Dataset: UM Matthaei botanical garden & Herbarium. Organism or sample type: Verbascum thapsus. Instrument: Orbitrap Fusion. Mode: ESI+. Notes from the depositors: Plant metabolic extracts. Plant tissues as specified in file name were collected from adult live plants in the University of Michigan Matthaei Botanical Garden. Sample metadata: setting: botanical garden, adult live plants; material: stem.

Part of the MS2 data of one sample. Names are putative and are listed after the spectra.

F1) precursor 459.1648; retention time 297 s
above 70% of base peak | 367.1166 [C21H19O6+ (C3H8O3 lost)]
30-70% | 355.1175 [C20H19O6+ (C4H8O3 lost)]
10-30% | 368.1236 335.0907 349.1065 [C21H17O5+ (C3H10O4 lost)] 350.1151 [C21H18O5+•] 334.0187 334.0601 167.0705 [C9H11O3+] 352.1317 [C21H20O5+•] 203.0692 337.1069 [C20H17O5+ (C4H10O4 lost)]
below 10% | 319.0979 322.1217
F2) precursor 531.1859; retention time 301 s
above 70% of base peak | 167.0701 [C9H11O3+] 351.1221 [C21H19O5+ (C6H12O6 lost)]
30-70% | 319.0958 [C20H15O4+]
10-30% | 291.1010 [C19H15O3+] 199.0752 [C13H11O2+] 191.0697 [C11H11O3+] 336.0995 [C20H16O5+•]
below 10% | 339.1223 [C20H19O5+ (C7H12O6 lost)] 353.1385 [C21H21O5+ (C6H10O6 lost)] 321.1121 [C20H17O4+] 173.0595 [C11H9O2+] 320.1030 259.0750 [C18H11O2+] 304.0719
F3) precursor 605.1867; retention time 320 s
above 70% of base peak | 137.0596 [C8H9O2+] 321.1118 [C20H17O4+] 339.1226 [C20H19O5+]
30-70% | 307.0953 [C19H15O4+] 327.1221 [C19H19O5+] 191.0700 [C11H11O3+] 217.0858 [C13H13O3+] 323.1281 [C20H19O4+] 357.1333 [C20H21O6+]
10-30% | 289.0853 [C19H13O3+] 163.0746 [C10H11O2+] 291.1010 [C19H15O3+] 341.1384 [C20H21O5+] 309.1122 [C19H17O4+]
F4) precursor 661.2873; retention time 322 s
above 70% of base peak | 325.1178 [C18H17N2O4+] 204.0653 [C11H10NO3+]
30-70% | 182.0811 [C9H12NO3+]
10-30% | 357.1429 [C16H23NO8+•] 343.1281 [C18H19N2O5+] 164.0701 [C9H10NO2+] 166.0863 [C9H12NO2+]
below 10% | 629.2580 [C34H37N4O8+ (CH4O lost)] 299.1389 [C17H19N2O3+] 508.2062 [C27H30N3O7+ (C8H11NO2 lost)] 464.1788 181.0501 325.0789 [C12H13N4O7+] 287.1404 [C16H19N2O3+]
F5) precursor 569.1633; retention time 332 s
above 70% of base peak | 569.1619 [precursor]
10-30% | 335.0897 [C18H16NaO5+] 389.0983 [C21H18NaO6+ (C6H12O6 lost)] 367.1165 334.0814 [C18H15NaO5+•]
below 10% | 334.0418 307.0995 [C10H20NaO9+] 201.0365 [C6H10NaO6+] 407.1039 421.7636 358.0799 [C20H15NaO5+•] 258.9449 549.2220 387.4247
F6) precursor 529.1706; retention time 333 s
above 70% of base peak | 351.1223 [C21H19O5+ (C6H10O6 lost)]
30-70% | 319.0963 [C20H15O4+]
10-30% | 367.1181 [C21H19O6+ (C6H10O5 lost)] 349.1078 [C21H17O5+ (C6H12O6 lost)] 335.0904 [C20H15O5+ (C7H14O6 lost)]
below 10% | 334.0913 291.1024 [C19H15O3+] 334.0487
F7) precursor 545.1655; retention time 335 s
above 70% of base peak | 339.1222 [C20H19O5+]
30-70% | 367.1170 [C21H19O6+ (C6H10O6 lost)] 545.1636 [precursor] 292.0725 [C18H12O4+•]
10-30% | 335.0909 [C20H15O5+] 323.0912 [C19H15O5+] 365.1015 [C21H17O6+ (C6H12O6 lost)] 307.0960 [C19H15O4+] 383.1122 [C21H19O7+ (C6H10O5 lost)] 336.0989 [C20H16O5+•]
below 10% | 265.0851 [C17H13O3+] 324.0986 321.0751 [C19H13O5+] 279.1011 [C18H15O3+]

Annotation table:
F1 (459.1648): The ion is C24H27O9+.
F2 (531.1859): The ion is C27H31O11+. Confidence 0.94.
F3 (605.1867): C29H33O14+; most likely C29H32O14 as [M+H]+. No structure assigned.
F4 (661.2873): C35H41N4O9+; most likely C35H40N4O9 as [M+H]+. No structure assigned. Confidence 0.94.
F5 (569.1633): The ion is C27H30NaO12+.
F6 (529.1706): Ion C27H29O11+; neutral C27H28O11, RDBE 14; structure open.
F7 (545.1655): Tentative composition C27H29O12+. Confidence 0.75.
